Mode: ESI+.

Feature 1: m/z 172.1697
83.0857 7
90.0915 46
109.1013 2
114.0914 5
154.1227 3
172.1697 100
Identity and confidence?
Ion C10H22NO+, likely [M+H]+ of C10H21NO; structure open. Confidence 0.98. Observed at 0.9 min.
Peaks: 172.1697 = precursor; 114.0914 = C6H12NO+ loss of C4H10; 109.1013 = C8H13+ loss of C2H9NO; 90.0915 = C4H12NO+ loss of C6H10; 83.0857 = C6H11+ loss of C4H11NO

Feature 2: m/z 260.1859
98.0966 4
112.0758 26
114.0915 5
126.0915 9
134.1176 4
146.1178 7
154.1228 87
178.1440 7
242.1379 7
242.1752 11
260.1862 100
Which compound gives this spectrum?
The ion is C13H26NO4+. Confidence 0.98. Observed at 0.7 min.
Peaks: 260.1862 = precursor; 242.1752 = C13H24NO3+ loss of H2O; 178.1440 = C8H20NO3+ loss of C5H6O; 154.1228 = C9H16NO+; 146.1178 = C7H16NO2+; 134.1176 = C6H16NO2+; 126.0915 = C7H12NO+; 114.0915 = C6H12NO+; 112.0758 = C6H10NO+; 98.0966 = C6H12N+

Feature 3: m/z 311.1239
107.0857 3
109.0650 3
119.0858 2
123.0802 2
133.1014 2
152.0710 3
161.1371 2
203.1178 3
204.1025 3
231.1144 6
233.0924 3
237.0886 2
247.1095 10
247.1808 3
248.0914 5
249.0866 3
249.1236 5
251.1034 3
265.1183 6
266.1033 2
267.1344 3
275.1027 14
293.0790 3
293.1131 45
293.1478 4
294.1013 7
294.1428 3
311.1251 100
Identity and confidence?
Ion C14H19N2O6+, likely [M+H]+ of C14H18N2O6; structure open. Confidence 0.85. Observed at 1.1 min.
Peaks: 311.1251 = precursor; 293.1131 = C14H17N2O5+ loss of H2O; 275.1027 = C14H15N2O4+ loss of 2 H2O; 267.1344 = C13H19N2O4+ loss of CO2; 266.1033 = C13H16NO5+ loss of CH3NO; 265.1183 = C13H17N2O4+ loss of CH2O2; 251.1034 = C12H15N2O4+ loss of C2H4O2; 249.1236 = C13H17N2O3+ loss of CH2O3; 249.0866 = C12H13N2O4+ loss of C2H6O2; 248.0914 = C13H14NO4+ loss of CH5NO2; 233.0924 = C12H13N2O3+ loss of C2H6O3; 204.1025 = C12H14NO2+; 203.1178 = C12H15N2O+; 152.0710 = C8H10NO2+; 119.0858 = C9H11+; 109.0650 = C7H9O+; 107.0857 = C8H11+

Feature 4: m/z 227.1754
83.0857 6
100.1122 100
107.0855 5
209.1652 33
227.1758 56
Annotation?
The ion is C12H23N2O2+. Confidence 1.00. Observed at 0.2 min.
Peaks: 227.1758 = precursor; 209.1652 = C12H21N2O+ loss of H2O; 107.0855 = C8H11+; 100.1122 = C6H14N+; 83.0857 = C6H11+

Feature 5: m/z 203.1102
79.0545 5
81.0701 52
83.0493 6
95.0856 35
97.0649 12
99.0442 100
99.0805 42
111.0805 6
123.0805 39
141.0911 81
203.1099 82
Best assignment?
Tentative composition C10H19O2S+. Confidence 0.82. Observed at 0.7 min.
Peaks: 203.1099 = precursor; 141.0911 = C8H13O2+ loss of C2H6S; 111.0805 = C7H11O+ loss of C3H8OS; 99.0805 = C6H11O+; 99.0442 = C5H7O2+; 97.0649 = C6H9O+; 95.0856 = C7H11+; 83.0493 = C5H7O+; 81.0701 = C6H9+; 79.0545 = C6H7+

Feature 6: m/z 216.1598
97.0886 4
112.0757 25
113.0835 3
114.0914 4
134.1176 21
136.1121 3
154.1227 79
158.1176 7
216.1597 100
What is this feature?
The ion is C11H22NO3+. Confidence 1.00. Observed at 0.7 min.
Peaks: 216.1597 = precursor; 158.1176 = C8H16NO2+ loss of C3H6O; 154.1227 = C9H16NO+ loss of C2H6O2; 136.1121 = C9H14N+ loss of C2H8O3; 134.1176 = C6H16NO2+ loss of C5H6O; 114.0914 = C6H12NO+; 112.0757 = C6H10NO+

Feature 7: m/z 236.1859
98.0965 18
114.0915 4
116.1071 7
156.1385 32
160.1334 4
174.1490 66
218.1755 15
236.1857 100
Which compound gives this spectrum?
Ion C11H26NO4+, likely [M+H]+ of C11H25NO4; structure open. Confidence 0.99. Observed at 1.1 min.
Peaks: 236.1857 = precursor; 218.1755 = C11H24NO3+ loss of H2O; 174.1490 = C9H20NO2+ loss of C2H6O2; 160.1334 = C8H18NO2+ loss of C3H8O2; 156.1385 = C9H18NO+ loss of C2H8O3; 116.1071 = C6H14NO+; 114.0915 = C6H12NO+; 98.0965 = C6H12N+
Structure candidates for C11H25NO4 [M+H]+, most likely first: 0.38 CC(O)CN(CC(C)O)CC(C)OCCO; 0.62 not listed

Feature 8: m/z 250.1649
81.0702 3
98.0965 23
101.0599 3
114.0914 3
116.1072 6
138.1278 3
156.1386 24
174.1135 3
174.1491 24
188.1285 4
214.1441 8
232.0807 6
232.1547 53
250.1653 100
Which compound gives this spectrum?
Ion C11H24NO5+, likely [M+H]+ of C11H23NO5; structure open. Confidence 0.88. Observed at 0.9 min.
Peaks: 250.1653 = precursor; 232.1547 = C11H22NO4+ loss of H2O; 214.1441 = C11H20NO3+ loss of 2 H2O; 188.1285 = C9H18NO3+ loss of C2H6O2; 174.1491 = C9H20NO2+ loss of C2H4O3; 174.1135 = C8H16NO3+ loss of C3H8O2; 156.1386 = C9H18NO+ loss of C2H6O4; 138.1278 = C9H16N+; 116.1072 = C6H14NO+; 114.0914 = C6H12NO+; 101.0599 = C5H9O2+; 98.0965 = C6H12N+; 81.0702 = C6H9+

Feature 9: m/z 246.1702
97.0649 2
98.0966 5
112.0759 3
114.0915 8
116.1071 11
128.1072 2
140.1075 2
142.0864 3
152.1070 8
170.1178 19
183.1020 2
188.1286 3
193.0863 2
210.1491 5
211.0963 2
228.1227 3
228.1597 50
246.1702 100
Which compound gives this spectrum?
The ion is C12H24NO4+. Confidence 0.99. Observed at 1.0 min.
Peaks: 246.1702 = precursor; 228.1597 = C12H22NO3+ loss of H2O; 210.1491 = C12H20NO2+ loss of 2 H2O; 188.1286 = C9H18NO3+ loss of C3H6O; 183.1020 = C10H15O3+ loss of C2H9NO; 170.1178 = C9H16NO2+ loss of C3H8O2; 152.1070 = C9H14NO+ loss of C3H10O3; 142.0864 = C7H12NO2+; 140.1075 = C8H14NO+; 128.1072 = C7H14NO+; 116.1071 = C6H14NO+; 114.0915 = C6H12NO+; 112.0759 = C6H10NO+; 98.0966 = C6H12N+; 97.0649 = C6H9O+

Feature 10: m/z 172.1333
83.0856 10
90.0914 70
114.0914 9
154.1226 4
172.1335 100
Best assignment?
The ion is C9H18NO2+. Confidence 1.00. Observed at 1.0 min.
Peaks: 172.1335 = precursor; 154.1226 = C9H16NO+ loss of H2O; 114.0914 = C6H12NO+ loss of C3H6O; 90.0914 = C4H12NO+ loss of C5H6O; 83.0856 = C6H11+ loss of C3H7NO2

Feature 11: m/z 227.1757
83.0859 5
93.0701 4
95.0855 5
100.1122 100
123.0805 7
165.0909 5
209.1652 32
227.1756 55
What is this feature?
The ion is C12H23N2O2+. Confidence 1.00. Observed at 0.8 min.
Peaks: 227.1756 = precursor; 209.1652 = C12H21N2O+ loss of H2O; 100.1122 = C6H14N+; 95.0855 = C7H11+; 93.0701 = C7H9+; 83.0859 = C6H11+

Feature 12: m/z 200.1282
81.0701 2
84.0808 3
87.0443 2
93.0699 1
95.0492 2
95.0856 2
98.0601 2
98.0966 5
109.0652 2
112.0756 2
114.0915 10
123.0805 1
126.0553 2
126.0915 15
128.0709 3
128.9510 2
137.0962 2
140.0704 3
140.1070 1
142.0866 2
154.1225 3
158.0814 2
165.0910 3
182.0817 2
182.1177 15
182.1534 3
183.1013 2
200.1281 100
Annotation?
The ion is C10H18NO3+. Confidence 0.99. Observed at 0.9 min.
Peaks: 200.1281 = precursor; 183.1013 = C10H15O3+ loss of NH3; 182.1177 = C10H16NO2+ loss of H2O; 165.0910 = C10H13O2+ loss of H2O + NH3; 158.0814 = C7H12NO3+ loss of C3H6; 154.1225 = C9H16NO+ loss of CH2O2; 142.0866 = C7H12NO2+ loss of C3H6O; 140.1070 = C8H14NO+ loss of C2H4O2; 140.0704 = C7H10NO2+ loss of C3H8O; 137.0962 = C9H13O+ loss of CH5NO2; 128.0709 = C6H10NO2+ loss of C4H8O; 126.0915 = C7H12NO+ loss of C3H6O2; 126.0553 = C6H8NO2+ loss of C4H10O; 114.0915 = C6H12NO+ loss of C4H6O2; 112.0756 = C6H10NO+ loss of C4H8O2; 109.0652 = C7H9O+ loss of C3H9NO2; 98.0966 = C6H12N+; 98.0601 = C5H8NO+; 95.0856 = C7H11+; 95.0492 = C6H7O+; 93.0699 = C7H9+; 87.0443 = C4H7O2+; 84.0808 = C5H10N+; 81.0701 = C6H9+

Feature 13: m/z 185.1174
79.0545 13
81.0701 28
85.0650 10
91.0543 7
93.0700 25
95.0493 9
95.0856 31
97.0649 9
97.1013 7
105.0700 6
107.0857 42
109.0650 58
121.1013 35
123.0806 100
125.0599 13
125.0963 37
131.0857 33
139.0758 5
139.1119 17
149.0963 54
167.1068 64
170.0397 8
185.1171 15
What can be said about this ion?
Ion C10H17O3+, likely [M+H]+ of C10H16O3; structure open. Confidence 0.72. Observed at 1.0 min.
Peaks: 185.1171 = precursor; 167.1068 = C10H15O2+ loss of H2O; 139.1119 = C9H15O+ loss of CH2O2; 139.0758 = C8H11O2+ loss of C2H6O; 131.0857 = C10H11+ loss of 3 H2O; 125.0963 = C8H13O+ loss of C2H4O2; 125.0599 = C7H9O2+ loss of C3H8O; 109.0650 = C7H9O+ loss of C3H8O2; 107.0857 = C8H11+ loss of C2H6O3; 105.0700 = C8H9+ loss of C2H8O3; 97.1013 = C7H13+ loss of C3H4O3; 97.0649 = C6H9O+ loss of C4H8O2; 95.0856 = C7H11+ loss of C3H6O3; 95.0493 = C6H7O+ loss of C4H10O2; 93.0700 = C7H9+ loss of C3H8O3; 91.0543 = C7H7+ loss of C3H10O3; 85.0650 = C5H9O+; 81.0701 = C6H9+; 79.0545 = C6H7+

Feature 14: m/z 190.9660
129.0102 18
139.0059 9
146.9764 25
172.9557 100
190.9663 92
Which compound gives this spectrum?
Ion C7H5Cl2O2+, likely [M+H]+ of C7H4Cl2O2; structure open. Likely class: Benzene and substituted derivatives. Confidence 0.99. Observed at 0.3 min.
Peaks: 190.9663 = precursor; 172.9557 = C7H3Cl2O+ loss of H2O; 146.9764 = C6H5Cl2+ loss of CO2
Structure candidates for C7H4Cl2O2 [M+H]+, most likely first: 0.30 2,4-Dichlorobenzoic acid, O=C(O)c1ccc(Cl)cc1Cl; 0.10 2,6-dichlorobenzoic acid, O=C(O)c1c(Cl)cccc1Cl; 0.09 2,5-dichlorobenzoic acid, O=C(O)c1cc(Cl)ccc1Cl; 0.05 3,4-dichlorobenzoic acid, O=C(O)c1ccc(Cl)c(Cl)c1; 0.05 2,3-dichlorobenzoic acid, O=C(O)c1cccc(Cl)c1Cl; 0.41 not listed

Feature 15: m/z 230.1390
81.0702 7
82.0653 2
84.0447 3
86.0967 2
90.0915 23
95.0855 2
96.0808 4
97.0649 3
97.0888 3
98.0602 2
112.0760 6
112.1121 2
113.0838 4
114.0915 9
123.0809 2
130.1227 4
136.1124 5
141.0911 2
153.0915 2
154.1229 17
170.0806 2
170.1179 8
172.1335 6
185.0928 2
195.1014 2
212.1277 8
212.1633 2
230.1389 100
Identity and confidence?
The ion is C11H20NO4+. Confidence 0.99. Observed at 1.0 min.
Peaks: 230.1389 = precursor; 212.1277 = C11H18NO3+ loss of H2O; 195.1014 = C11H15O3+ loss of H2O + NH3; 172.1335 = C9H18NO2+ loss of C2H2O2; 170.1179 = C9H16NO2+ loss of C2H4O2; 170.0806 = C8H12NO3+ loss of C3H8O; 154.1229 = C9H16NO+ loss of C2H4O3; 153.0915 = C9H13O2+ loss of C2H7NO2; 141.0911 = C8H13O2+ loss of C3H7NO2; 136.1124 = C9H14N+ loss of C2H6O4; 130.1227 = C7H16NO+; 114.0915 = C6H12NO+; 112.1121 = C7H14N+; 112.0760 = C6H10NO+; 98.0602 = C5H8NO+; 97.0649 = C6H9O+; 96.0808 = C6H10N+; 95.0855 = C7H11+; 90.0915 = C4H12NO+; 86.0967 = C5H12N+; 84.0447 = C4H6NO+; 82.0653 = C5H8N+; 81.0702 = C6H9+

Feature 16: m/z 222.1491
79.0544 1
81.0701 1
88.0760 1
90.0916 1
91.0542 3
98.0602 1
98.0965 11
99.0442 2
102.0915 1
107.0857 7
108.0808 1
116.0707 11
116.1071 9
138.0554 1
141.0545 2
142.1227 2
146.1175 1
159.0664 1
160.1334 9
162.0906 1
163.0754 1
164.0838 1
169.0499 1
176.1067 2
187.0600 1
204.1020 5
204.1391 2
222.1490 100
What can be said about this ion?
The ion is C13H20NO2+. Confidence 0.99. Observed at 0.7 min.
Peaks: 222.1490 = precursor; 204.1391 = C13H18NO+ loss of H2O; 176.1067 = C11H14NO+ loss of C2H6O; 164.0838 = C10H12O2+•; 163.0754 = C10H11O2+ loss of C3H9N; 162.0906 = C10H12NO+ loss of C3H8O; 146.1175 = C7H16NO2+ loss of C6H4; 142.1227 = C8H16NO+ loss of C5H4O; 138.0554 = C7H8NO2+ loss of C6H12; 116.1071 = C6H14NO+; 116.0707 = C5H10NO2+; 108.0808 = C7H10N+; 107.0857 = C8H11+; 102.0915 = C5H12NO+; 99.0442 = C5H7O2+; 98.0965 = C6H12N+; 98.0602 = C5H8NO+; 91.0542 = C7H7+; 90.0916 = C4H12NO+; 88.0760 = C4H10NO+; 81.0701 = C6H9+; 79.0544 = C6H7+

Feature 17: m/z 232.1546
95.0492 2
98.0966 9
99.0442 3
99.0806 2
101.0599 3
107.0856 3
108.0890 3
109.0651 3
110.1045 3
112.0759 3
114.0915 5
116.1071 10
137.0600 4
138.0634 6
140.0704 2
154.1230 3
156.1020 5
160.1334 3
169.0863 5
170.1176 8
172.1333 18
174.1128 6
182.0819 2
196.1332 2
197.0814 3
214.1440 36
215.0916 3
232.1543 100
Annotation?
The ion is C11H22NO4+. Confidence 0.99. Observed at 1.0 min.
Peaks: 232.1543 = precursor; 214.1440 = C11H20NO3+ loss of H2O; 196.1332 = C11H18NO2+ loss of 2 H2O; 174.1128 = C8H16NO3+ loss of C3H6O; 172.1333 = C9H18NO2+ loss of C2H4O2; 170.1176 = C9H16NO2+ loss of C2H6O2; 169.0863 = C9H13O3+ loss of C2H9NO; 160.1334 = C8H18NO2+ loss of C3H4O2; 156.1020 = C8H14NO2+ loss of C3H8O2; 154.1230 = C9H16NO+ loss of C2H6O3; 137.0600 = C8H9O2+ loss of C3H13NO2; 116.1071 = C6H14NO+; 114.0915 = C6H12NO+; 112.0759 = C6H10NO+; 109.0651 = C7H9O+; 107.0856 = C8H11+; 101.0599 = C5H9O2+; 99.0806 = C6H11O+; 99.0442 = C5H7O2+; 98.0966 = C6H12N+; 95.0492 = C6H7O+

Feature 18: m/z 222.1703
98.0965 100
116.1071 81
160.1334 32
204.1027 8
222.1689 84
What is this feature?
The ion is C10H24NO4+. Confidence 1.00. Observed at 1.0 min.
Peaks: 222.1689 = precursor; 160.1334 = C8H18NO2+ loss of C2H6O2; 116.1071 = C6H14NO+; 98.0965 = C6H12N+

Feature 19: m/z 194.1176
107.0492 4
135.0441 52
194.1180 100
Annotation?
The ion is C11H16NO2+. Confidence 1.00. Observed at 0.9 min.
Peaks: 194.1180 = precursor; 135.0441 = C8H7O2+ loss of C3H9N; 107.0492 = C7H7O+ loss of C4H9NO

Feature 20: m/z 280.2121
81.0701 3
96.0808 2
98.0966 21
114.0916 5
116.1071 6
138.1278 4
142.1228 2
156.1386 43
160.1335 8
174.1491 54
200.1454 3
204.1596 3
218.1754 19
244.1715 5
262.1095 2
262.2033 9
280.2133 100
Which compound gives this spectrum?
The ion is C13H30NO5+. Confidence 0.99. Observed at 0.9 min.
Peaks: 280.2133 = precursor; 218.1754 = C11H24NO3+ loss of C2H6O2; 204.1596 = C10H22NO3+ loss of C3H8O2; 174.1491 = C9H20NO2+; 160.1335 = C8H18NO2+; 142.1228 = C8H16NO+; 138.1278 = C9H16N+; 116.1071 = C6H14NO+; 114.0916 = C6H12NO+; 98.0966 = C6H12N+; 96.0808 = C6H10N+; 81.0701 = C6H9+

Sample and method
Source given for the study: environmental samples
Mass spectrometer: Q Exactive
Study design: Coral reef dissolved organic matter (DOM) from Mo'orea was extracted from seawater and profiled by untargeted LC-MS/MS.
Method: Q Exactive LC-MS/MS, PPL extract
Material: seawater DOM (PPL extract)
Setting: coral reef, Mo'orea
Dataset: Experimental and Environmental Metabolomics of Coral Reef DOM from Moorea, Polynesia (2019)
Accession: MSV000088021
